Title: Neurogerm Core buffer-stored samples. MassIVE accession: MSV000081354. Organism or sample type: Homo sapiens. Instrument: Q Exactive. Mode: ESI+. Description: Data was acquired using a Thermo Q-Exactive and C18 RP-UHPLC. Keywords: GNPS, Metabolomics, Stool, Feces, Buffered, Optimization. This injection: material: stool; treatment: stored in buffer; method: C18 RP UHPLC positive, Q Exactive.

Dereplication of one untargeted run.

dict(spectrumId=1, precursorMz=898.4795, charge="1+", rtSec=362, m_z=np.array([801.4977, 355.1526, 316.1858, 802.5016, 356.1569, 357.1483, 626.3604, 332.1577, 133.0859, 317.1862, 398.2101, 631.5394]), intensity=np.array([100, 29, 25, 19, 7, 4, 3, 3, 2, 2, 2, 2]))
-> Unassigned.

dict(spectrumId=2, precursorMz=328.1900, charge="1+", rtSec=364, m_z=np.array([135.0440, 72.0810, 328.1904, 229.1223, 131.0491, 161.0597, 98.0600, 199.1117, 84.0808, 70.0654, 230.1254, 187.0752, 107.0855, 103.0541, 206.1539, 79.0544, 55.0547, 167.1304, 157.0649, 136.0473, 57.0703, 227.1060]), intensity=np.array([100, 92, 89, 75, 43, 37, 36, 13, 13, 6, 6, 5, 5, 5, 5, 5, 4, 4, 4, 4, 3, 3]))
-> The ion is C20H26NO3+. Likely class: Benzodioxoles.
Peak formulas, by exact mass: 55.0547 = C4H7+ | 70.0654 = C4H8N+ | 72.0810 = C4H10N+ | 79.0544 = C6H7+ | 84.0808 = C5H10N+ | 98.0600 = C5H8NO+ | 103.0541 = C8H7+ | 107.0855 = C8H11+ | 131.0491 = C9H7O+ | 135.0440 = C8H7O2+ | 161.0597 = C10H9O2+ | 187.0752 = C12H11O2+ | 199.1117 = C14H15O+ | 206.1539 = C13H20NO+ | 229.1223 = C15H17O2+ (C5H9NO lost) | 328.1904 = C20H26NO3+ (precursor)

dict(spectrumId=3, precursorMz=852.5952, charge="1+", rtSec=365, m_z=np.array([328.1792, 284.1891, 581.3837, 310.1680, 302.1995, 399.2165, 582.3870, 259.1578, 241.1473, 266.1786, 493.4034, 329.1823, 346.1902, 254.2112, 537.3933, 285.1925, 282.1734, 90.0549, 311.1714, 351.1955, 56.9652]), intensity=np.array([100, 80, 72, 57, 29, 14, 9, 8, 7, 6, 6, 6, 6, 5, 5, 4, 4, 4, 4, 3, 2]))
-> Unassigned.

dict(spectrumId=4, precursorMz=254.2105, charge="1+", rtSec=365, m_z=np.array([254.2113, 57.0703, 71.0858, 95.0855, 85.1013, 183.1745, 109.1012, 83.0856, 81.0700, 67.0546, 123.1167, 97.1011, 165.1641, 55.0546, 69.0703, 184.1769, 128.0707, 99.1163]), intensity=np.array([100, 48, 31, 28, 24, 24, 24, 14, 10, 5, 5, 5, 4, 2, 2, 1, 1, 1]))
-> The ion is C15H28NO2+.
Peak formulas, by exact mass: 57.0703 = C4H9+ | 67.0546 = C5H7+ | 71.0858 = C5H11+ | 81.0700 = C6H9+ | 83.0856 = C6H11+ | 85.1013 = C6H13+ | 95.0855 = C7H11+ | 97.1011 = C7H13+ | 109.1012 = C8H13+ | 123.1167 = C9H15+ | 165.1641 = C12H21+ (C3H7NO2 lost) | 183.1745 = C12H23O+ (C3H5NO lost) | 254.2113 = C15H28NO2+ (precursor)

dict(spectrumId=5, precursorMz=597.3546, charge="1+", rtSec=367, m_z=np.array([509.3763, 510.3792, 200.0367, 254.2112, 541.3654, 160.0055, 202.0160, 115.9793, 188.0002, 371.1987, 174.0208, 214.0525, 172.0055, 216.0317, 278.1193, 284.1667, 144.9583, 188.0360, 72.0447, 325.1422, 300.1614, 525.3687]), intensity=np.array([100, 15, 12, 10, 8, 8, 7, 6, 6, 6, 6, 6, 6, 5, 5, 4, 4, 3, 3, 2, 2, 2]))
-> No annotation.

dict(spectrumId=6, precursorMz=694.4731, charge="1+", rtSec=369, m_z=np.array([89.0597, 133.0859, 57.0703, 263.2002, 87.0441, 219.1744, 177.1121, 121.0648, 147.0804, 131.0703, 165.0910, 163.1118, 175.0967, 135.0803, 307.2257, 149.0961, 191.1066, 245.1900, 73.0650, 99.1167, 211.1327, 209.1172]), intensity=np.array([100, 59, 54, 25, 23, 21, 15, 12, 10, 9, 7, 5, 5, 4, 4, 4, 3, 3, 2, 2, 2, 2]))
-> C35H68NO12+; most likely C35H64O12 as [M+NH4]+. No structure assigned.
Peak formulas, by exact mass: 57.0703 = C4H9+ | 87.0441 = C4H7O2+ | 89.0597 = C4H9O2+ | 121.0648 = C8H9O+ | 131.0703 = C6H11O3+ | 133.0859 = C6H13O3+ | 135.0803 = C9H11O+ | 147.0804 = C10H11O+ | 149.0961 = C10H13O+ | 163.1118 = C11H15O+ | 165.0910 = C10H13O2+ | 175.0967 = C8H15O4+ | 177.1121 = C8H17O4+ | 219.1744 = C15H23O+ | 263.2002 = C17H27O2+ | 307.2257 = C19H31O3+

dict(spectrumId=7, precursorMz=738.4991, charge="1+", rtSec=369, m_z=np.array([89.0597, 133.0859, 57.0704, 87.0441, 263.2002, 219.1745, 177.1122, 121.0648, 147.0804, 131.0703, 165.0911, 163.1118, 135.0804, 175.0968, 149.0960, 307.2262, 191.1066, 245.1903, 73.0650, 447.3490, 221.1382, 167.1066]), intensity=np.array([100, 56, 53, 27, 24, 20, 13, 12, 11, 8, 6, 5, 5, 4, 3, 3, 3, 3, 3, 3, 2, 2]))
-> C37H72NO13+; most likely C37H68O13 as [M+NH4]+. No structure assigned.
Peak formulas, by exact mass: 57.0704 = C4H9+ | 87.0441 = C4H7O2+ | 89.0597 = C4H9O2+ | 121.0648 = C8H9O+ | 131.0703 = C6H11O3+ | 133.0859 = C6H13O3+ | 135.0804 = C9H11O+ | 147.0804 = C10H11O+ | 163.1118 = C11H15O+ | 165.0911 = C10H13O2+ | 175.0968 = C8H15O4+ | 177.1122 = C8H17O4+ | 219.1745 = C15H23O+ | 263.2002 = C17H27O2+

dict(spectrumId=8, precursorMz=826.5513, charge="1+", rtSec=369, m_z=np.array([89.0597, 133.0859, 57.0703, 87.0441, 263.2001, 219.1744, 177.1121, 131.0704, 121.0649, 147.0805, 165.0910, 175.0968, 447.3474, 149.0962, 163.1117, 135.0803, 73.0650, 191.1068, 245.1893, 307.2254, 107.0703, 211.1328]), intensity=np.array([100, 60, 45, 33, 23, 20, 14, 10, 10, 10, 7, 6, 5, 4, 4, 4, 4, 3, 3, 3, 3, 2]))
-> C41H80NO15+; most likely C41H76O15 as [M+NH4]+. No structure assigned.
Peak formulas, by exact mass: 57.0703 = C4H9+ | 87.0441 = C4H7O2+ | 89.0597 = C4H9O2+ | 121.0649 = C8H9O+ | 131.0704 = C6H11O3+ | 133.0859 = C6H13O3+ | 147.0805 = C10H11O+ | 149.0962 = C10H13O+ | 163.1117 = C11H15O+ | 165.0910 = C10H13O2+ | 175.0968 = C8H15O4+ | 177.1121 = C8H17O4+ | 219.1744 = C15H23O+ | 263.2001 = C17H27O2+ | 447.3474 = C28H47O4+

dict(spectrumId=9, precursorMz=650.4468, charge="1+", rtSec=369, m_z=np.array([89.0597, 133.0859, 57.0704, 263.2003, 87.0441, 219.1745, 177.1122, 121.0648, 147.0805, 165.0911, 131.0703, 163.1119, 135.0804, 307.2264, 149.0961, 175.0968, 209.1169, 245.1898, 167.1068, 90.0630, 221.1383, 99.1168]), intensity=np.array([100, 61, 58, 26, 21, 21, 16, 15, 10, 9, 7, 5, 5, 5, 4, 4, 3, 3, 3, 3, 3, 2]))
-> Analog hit: Nonoxynol-9 | CCCCCCCCCc1ccc(OCCOCCOCCOCCOCCOCCOCCOCCOCCO)cc1 | [M+NH4]+ | delta +15.9949 | +O. (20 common, 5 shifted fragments) That gives C33H60O11 ([M+NH4]+). Likely change: an extra oxygen (hydroxylated or oxidized form). The scaffold is a hypothesis.
Peak formulas, by exact mass: 57.0704 = C4H9+ | 87.0441 = C4H7O2+ | 89.0597 = C4H9O2+ | 121.0648 = C8H9O+ | 131.0703 = C6H11O3+ | 133.0859 = C6H13O3+ | 135.0804 = C9H11O+ | 147.0805 = C10H11O+ | 149.0961 = C10H13O+ | 163.1119 = C11H15O+ | 165.0911 = C10H13O2+ | 175.0968 = C8H15O4+ | 177.1122 = C8H17O4+ | 209.1169 = C12H17O3+ | 221.1383 = C10H21O5+ | 263.2003 = C17H27O2+ | 307.2264 = C19H31O3+

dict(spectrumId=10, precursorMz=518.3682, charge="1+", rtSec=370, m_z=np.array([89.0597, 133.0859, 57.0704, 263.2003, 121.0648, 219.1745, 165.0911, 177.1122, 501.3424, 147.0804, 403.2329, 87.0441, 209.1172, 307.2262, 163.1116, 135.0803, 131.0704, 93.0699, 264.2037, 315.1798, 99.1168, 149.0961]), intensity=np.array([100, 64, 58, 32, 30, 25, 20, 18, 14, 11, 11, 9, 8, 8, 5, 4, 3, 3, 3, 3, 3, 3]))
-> C27H52NO8+; most likely C27H48O8 as [M+NH4]+. No structure assigned. Likely class: Benzene and substituted derivatives.
Peak formulas, by exact mass: 57.0704 = C4H9+ | 87.0441 = C4H7O2+ | 121.0648 = C8H9O+ | 147.0804 = C10H11O+ | 163.1116 = C11H15O+ | 165.0911 = C10H13O2+ | 209.1172 = C12H17O3+ | 219.1745 = C15H23O+ | 263.2003 = C17H27O2+ | 403.2329 = C20H35O8+ | 501.3424 = C27H49O8+ (NH3 lost)

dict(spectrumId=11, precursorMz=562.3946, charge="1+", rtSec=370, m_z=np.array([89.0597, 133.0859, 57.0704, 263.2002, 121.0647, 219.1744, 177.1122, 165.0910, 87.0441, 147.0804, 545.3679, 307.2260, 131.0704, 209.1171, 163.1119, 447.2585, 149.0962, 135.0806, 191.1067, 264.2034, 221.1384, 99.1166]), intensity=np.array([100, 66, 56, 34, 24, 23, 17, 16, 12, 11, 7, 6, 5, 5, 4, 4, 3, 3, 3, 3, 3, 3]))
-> C29H56NO9+; most likely C29H52O9 as [M+NH4]+. No structure assigned.
Peak formulas, by exact mass: 57.0704 = C4H9+ | 87.0441 = C4H7O2+ | 89.0597 = C4H9O2+ | 121.0647 = C8H9O+ | 131.0704 = C6H11O3+ | 133.0859 = C6H13O3+ | 147.0804 = C10H11O+ | 163.1119 = C11H15O+ | 165.0910 = C10H13O2+ | 177.1122 = C8H17O4+ | 209.1171 = C12H17O3+ | 219.1744 = C15H23O+ | 263.2002 = C17H27O2+ | 307.2260 = C19H31O3+ | 447.2585 = C22H39O9+ | 545.3679 = C29H53O9+ (NH3 lost)

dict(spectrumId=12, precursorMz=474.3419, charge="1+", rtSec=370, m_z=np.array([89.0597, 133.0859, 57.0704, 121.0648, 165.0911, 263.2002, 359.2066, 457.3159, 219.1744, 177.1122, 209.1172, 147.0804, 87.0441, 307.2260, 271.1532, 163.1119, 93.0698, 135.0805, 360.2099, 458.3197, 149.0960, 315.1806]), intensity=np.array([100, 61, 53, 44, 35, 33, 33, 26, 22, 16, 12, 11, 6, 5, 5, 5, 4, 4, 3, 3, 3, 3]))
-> C25H48NO7+; most likely C25H44O7 as [M+NH4]+. No structure assigned. Likely class: Benzene and substituted derivatives.
Peak formulas, by exact mass: 57.0704 = C4H9+ | 87.0441 = C4H7O2+ | 93.0698 = C7H9+ | 121.0648 = C8H9O+ | 147.0804 = C10H11O+ | 163.1119 = C11H15O+ | 165.0911 = C10H13O2+ | 209.1172 = C12H17O3+ | 219.1744 = C15H23O+ | 271.1532 = C14H23O5+ | 359.2066 = C18H31O7+ | 457.3159 = C25H45O7+ (NH3 lost)

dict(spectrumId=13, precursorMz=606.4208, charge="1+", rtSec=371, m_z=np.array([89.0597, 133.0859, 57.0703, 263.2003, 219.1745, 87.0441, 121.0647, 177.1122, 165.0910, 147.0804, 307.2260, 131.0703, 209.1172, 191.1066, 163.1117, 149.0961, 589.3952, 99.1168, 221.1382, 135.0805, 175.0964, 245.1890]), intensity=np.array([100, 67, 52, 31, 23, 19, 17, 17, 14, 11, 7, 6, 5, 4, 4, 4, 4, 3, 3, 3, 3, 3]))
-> Level 3: related to the [M+NH4]+ ion of Nonoxynol-9, CCCCCCCCCc1ccc(OCCOCCOCCOCCOCCOCCOCCOCCOCCO)cc1, with -C2H4 (-28.0313 Da). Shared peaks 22, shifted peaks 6. Ion C31H60NO10+, neutral C31H56O10. The formula is firmer than the structure.
Peak formulas, by exact mass: 57.0703 = C4H9+ | 87.0441 = C4H7O2+ | 89.0597 = C4H9O2+ | 121.0647 = C8H9O+ | 131.0703 = C6H11O3+ | 133.0859 = C6H13O3+ | 135.0805 = C9H11O+ | 147.0804 = C10H11O+ | 149.0961 = C10H13O+ | 163.1117 = C11H15O+ | 165.0910 = C10H13O2+ | 175.0964 = C8H15O4+ | 177.1122 = C8H17O4+ | 191.1066 = C12H15O2+ | 209.1172 = C12H17O3+ | 219.1745 = C15H23O+ | 221.1382 = C10H21O5+ | 245.1890 = C17H25O+ | 263.2003 = C17H27O2+ | 307.2260 = C19H31O3+ | 589.3952 = C31H57O10+ (NH3 lost)

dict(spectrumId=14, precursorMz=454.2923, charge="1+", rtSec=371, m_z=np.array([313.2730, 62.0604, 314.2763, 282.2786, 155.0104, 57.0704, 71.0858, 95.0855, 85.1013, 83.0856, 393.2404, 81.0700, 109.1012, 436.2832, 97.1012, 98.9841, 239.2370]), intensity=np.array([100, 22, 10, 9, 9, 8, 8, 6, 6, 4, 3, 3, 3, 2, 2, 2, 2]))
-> LPE 16:0, C21H44NO7P, [M+H]+; lysophosphatidylethanolamine by its class-specific fragments.
Peak formulas, by exact mass: 57.0704 = C4H9+ | 62.0604 = C2H8NO+ | 71.0858 = C5H11+ | 83.0856 = C6H11+ | 85.1013 = C6H13+ | 95.0855 = C7H11+ | 155.0104 = C3H8O5P+ | 282.2786 = C18H36NO+ | 313.2730 = C19H37O3+

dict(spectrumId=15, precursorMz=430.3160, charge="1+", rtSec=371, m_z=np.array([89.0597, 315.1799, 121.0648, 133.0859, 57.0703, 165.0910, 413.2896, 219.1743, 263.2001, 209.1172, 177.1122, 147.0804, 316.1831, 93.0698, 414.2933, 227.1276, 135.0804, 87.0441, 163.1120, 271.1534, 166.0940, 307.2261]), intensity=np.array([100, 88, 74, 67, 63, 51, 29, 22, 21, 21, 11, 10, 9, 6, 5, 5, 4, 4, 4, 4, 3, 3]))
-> C23H44NO6+; most likely C23H40O6 as [M+NH4]+. No structure assigned.
Peak formulas, by exact mass: 57.0703 = C4H9+ | 93.0698 = C7H9+ | 121.0648 = C8H9O+ | 135.0804 = C9H11O+ | 147.0804 = C10H11O+ | 165.0910 = C10H13O2+ | 209.1172 = C12H17O3+ | 219.1743 = C15H23O+ | 227.1276 = C12H19O4+ | 315.1799 = C16H27O6+ | 413.2896 = C23H41O6+ (NH3 lost)

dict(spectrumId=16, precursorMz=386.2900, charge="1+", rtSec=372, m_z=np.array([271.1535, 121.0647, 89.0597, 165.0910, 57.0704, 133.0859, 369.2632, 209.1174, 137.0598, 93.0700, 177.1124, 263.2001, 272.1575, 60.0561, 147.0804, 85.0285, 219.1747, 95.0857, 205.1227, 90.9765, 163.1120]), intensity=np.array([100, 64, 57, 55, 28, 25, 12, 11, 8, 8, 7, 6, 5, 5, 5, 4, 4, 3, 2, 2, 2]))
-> The ion is C21H40NO5+.
Peak formulas, by exact mass: 57.0704 = C4H9+ | 85.0285 = C4H5O2+ | 93.0700 = C7H9+ | 121.0647 = C8H9O+ | 137.0598 = C8H9O2+ | 147.0804 = C10H11O+ | 165.0910 = C10H13O2+ | 209.1174 = C12H17O3+ | 271.1535 = C14H23O5+ | 369.2632 = C21H37O5+ (NH3 lost)

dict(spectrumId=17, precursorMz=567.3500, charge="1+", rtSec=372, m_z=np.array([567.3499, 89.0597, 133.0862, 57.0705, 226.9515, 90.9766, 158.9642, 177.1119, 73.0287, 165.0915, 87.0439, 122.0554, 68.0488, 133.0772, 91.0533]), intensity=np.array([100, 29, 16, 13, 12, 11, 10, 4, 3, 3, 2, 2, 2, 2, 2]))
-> C29H52NaO9+; most likely C29H52O9 as [M+Na]+. No structure assigned. Another ion of the same compound would help confirm this.
Peak formulas, by exact mass: 57.0705 = C4H9+ | 73.0287 = C3H5O2+ | 87.0439 = C4H7O2+ | 89.0597 = C4H9O2+ | 91.0533 = C7H7+ | 133.0862 = C6H13O3+ | 165.0915 = C10H13O2+ | 177.1119 = C8H17O4+ | 567.3499 = C29H52NaO9+ (precursor)

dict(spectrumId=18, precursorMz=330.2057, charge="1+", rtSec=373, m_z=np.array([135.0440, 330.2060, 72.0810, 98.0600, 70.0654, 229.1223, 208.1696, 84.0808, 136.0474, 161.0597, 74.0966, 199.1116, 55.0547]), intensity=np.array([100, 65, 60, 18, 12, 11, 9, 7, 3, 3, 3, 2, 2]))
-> The ion is C20H28NO3+. Likely class: Benzodioxoles.
Peak formulas, by exact mass: 70.0654 = C4H8N+ | 72.0810 = C4H10N+ | 84.0808 = C5H10N+ | 98.0600 = C5H8NO+ | 135.0440 = C8H7O2+ | 208.1696 = C13H22NO+ | 229.1223 = C15H17O2+ | 330.2060 = C20H28NO3+ (precursor)

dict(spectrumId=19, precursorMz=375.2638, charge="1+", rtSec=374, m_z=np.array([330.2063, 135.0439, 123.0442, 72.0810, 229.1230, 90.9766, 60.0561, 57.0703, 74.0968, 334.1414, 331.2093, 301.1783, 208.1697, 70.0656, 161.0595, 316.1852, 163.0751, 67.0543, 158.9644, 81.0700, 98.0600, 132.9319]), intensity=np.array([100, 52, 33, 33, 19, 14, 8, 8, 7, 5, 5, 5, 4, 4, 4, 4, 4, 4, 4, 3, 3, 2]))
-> The ion is C22H35N2O3+. Likely class: Benzodioxoles.
Peak formulas, by exact mass: 57.0703 = C4H9+ | 72.0810 = C4H10N+ | 74.0968 = C4H12N+ | 123.0442 = C7H7O2+ | 135.0439 = C8H7O2+ | 208.1697 = C13H22NO+ | 229.1230 = C15H17O2+ | 301.1783 = C19H25O3+ (C3H10N2 lost) | 330.2063 = C20H28NO3+ (C2H7N lost)

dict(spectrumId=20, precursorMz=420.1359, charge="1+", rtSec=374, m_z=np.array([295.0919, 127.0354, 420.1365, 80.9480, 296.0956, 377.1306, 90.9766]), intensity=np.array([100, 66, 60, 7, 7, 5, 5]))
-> Dolutegravir, CC1CCOC2Cn3cc(C(=O)NCc4ccc(F)cc4F)c(=O)c(O)c3C(=O)N12 or a close isomer (C20H19F2N3O5, [M+H]+).
Peak formulas, by exact mass: 295.0919 = C19H13F2O+ | 377.1306 = C19H19F2N2O4+ (HNCO lost) | 420.1365 = C20H20F2N3O5+ (precursor)
Structure candidates for C20H19F2N3O5 [M+H]+, most likely first: Dolutegravir, CC1CCOC2Cn3cc(C(=O)NCc4ccc(F)cc4F)c(=O)c(O)c3C(=O)N12, p=47% | COc1c2n(cc(C(=O)NCc3ccc(F)cc3F)c1=O)CC1OCC(C)N1C2=O, p=4% | none of these, p=49%

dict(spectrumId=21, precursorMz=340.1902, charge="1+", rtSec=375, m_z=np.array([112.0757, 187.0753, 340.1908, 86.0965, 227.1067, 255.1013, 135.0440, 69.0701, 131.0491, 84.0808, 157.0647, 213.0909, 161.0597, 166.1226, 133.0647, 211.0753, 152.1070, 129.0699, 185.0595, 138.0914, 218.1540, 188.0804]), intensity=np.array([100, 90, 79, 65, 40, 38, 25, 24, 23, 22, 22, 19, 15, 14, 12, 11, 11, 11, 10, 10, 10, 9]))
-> The ion is C21H26NO3+. Likely class: Benzodioxoles.
Peak formulas, by exact mass: 69.0701 = C5H9+ | 84.0808 = C5H10N+ | 86.0965 = C5H12N+ | 112.0757 = C6H10NO+ | 129.0699 = C10H9+ | 131.0491 = C9H7O+ | 133.0647 = C9H9O+ | 135.0440 = C8H7O2+ | 138.0914 = C8H12NO+ | 152.1070 = C9H14NO+ | 157.0647 = C11H9O+ | 161.0597 = C10H9O2+ | 166.1226 = C10H16NO+ | 185.0595 = C12H9O2+ | 187.0753 = C12H11O2+ | 211.0753 = C14H11O2+ | 213.0909 = C14H13O2+ | 218.1540 = C14H20NO+ | 227.1067 = C15H15O2+ | 255.1013 = C16H15O3+ (C5H11N lost) | 340.1908 = C21H26NO3+ (precursor)

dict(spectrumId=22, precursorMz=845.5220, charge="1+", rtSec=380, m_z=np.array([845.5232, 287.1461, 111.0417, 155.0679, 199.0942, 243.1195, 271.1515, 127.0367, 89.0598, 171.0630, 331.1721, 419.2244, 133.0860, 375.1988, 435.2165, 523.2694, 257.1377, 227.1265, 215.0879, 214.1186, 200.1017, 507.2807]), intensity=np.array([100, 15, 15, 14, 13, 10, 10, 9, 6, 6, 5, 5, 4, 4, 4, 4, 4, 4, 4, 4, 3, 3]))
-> C42H78NaO15+; most likely C42H78O15 as [M+Na]+. No structure assigned.
Peak formulas, by exact mass: 89.0598 = C4H9O2+ | 111.0417 = C4H8NaO2+ | 127.0367 = C4H8NaO3+ | 133.0860 = C6H13O3+ | 155.0679 = C6H12NaO3+ | 171.0630 = C6H12NaO4+ | 199.0942 = C8H16NaO4+ | 227.1265 = C10H20NaO4+ | 243.1195 = C10H20NaO5+ | 257.1377 = C13H21O5+ | 271.1515 = C12H24NaO5+ | 287.1461 = C12H24NaO6+ | 331.1721 = C14H28NaO7+ | 375.1988 = C16H32NaO8+ | 419.2244 = C18H36NaO9+ | 435.2165 = C27H31O5+ | 507.2807 = C24H43O11+ | 845.5232 = C42H78NaO15+ (precursor)
Structure candidates for C42H78O15 [M+Na]+, most likely first: Triton X-100.14, CC(C)(C)CC(C)(C)c1ccc(OCCOCCOCCOCCOCCOCCOCCOCCOCCOCCOCCOCCOCCOCCO)cc1, p=41% | CCCCCCCCc1ccc(OCCOCCOCCOCCOCCOCCOCCOCCOCCOCCOCCOCCOCCOCCO)cc1, p=16% | none of these, p=43%

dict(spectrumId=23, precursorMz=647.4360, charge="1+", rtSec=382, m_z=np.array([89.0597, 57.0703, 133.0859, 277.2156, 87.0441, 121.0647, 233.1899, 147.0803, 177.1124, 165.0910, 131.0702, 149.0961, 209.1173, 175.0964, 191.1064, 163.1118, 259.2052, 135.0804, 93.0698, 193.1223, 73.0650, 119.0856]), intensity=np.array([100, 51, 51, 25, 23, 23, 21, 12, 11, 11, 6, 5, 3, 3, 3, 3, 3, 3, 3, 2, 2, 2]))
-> The ion is C34H63O11+.
Peak formulas, by exact mass: 57.0703 = C4H9+ | 87.0441 = C4H7O2+ | 89.0597 = C4H9O2+ | 121.0647 = C8H9O+ | 131.0702 = C6H11O3+ | 133.0859 = C6H13O3+ | 147.0803 = C10H11O+ | 149.0961 = C10H13O+ | 165.0910 = C10H13O2+ | 177.1124 = C8H17O4+ | 233.1899 = C16H25O+ | 277.2156 = C18H29O2+

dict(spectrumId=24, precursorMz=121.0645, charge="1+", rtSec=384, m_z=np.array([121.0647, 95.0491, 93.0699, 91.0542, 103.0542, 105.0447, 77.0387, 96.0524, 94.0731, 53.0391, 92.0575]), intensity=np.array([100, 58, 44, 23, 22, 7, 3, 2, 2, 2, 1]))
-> The ion is C8H9O+. Likely class: Benzene and substituted derivatives.
Peak formulas, by exact mass: 77.0387 = C6H5+ (C2H4O lost) | 91.0542 = C7H7+ (CH2O lost) | 93.0699 = C7H9+ (CO lost) | 95.0491 = C6H7O+ (C2H2 lost) | 103.0542 = C8H7+ (H2O lost) | 121.0647 = C8H9O+ (precursor)

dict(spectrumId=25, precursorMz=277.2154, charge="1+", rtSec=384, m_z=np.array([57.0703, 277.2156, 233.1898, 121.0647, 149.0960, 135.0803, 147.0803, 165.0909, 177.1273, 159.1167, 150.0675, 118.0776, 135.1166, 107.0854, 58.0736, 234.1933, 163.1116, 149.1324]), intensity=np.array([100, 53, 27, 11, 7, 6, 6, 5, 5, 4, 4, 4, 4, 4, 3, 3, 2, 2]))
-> The ion is C18H29O2+. May be an in-source fragment.
Peak formulas, by exact mass: 57.0703 = C4H9+ | 121.0647 = C8H9O+ | 135.0803 = C9H11O+ | 147.0803 = C10H11O+ | 149.0960 = C10H13O+ | 159.1167 = C12H15+ | 165.0909 = C10H13O2+ | 177.1273 = C12H17O+ | 233.1898 = C16H25O+ (C2H4O lost) | 277.2156 = C18H29O2+ (precursor)
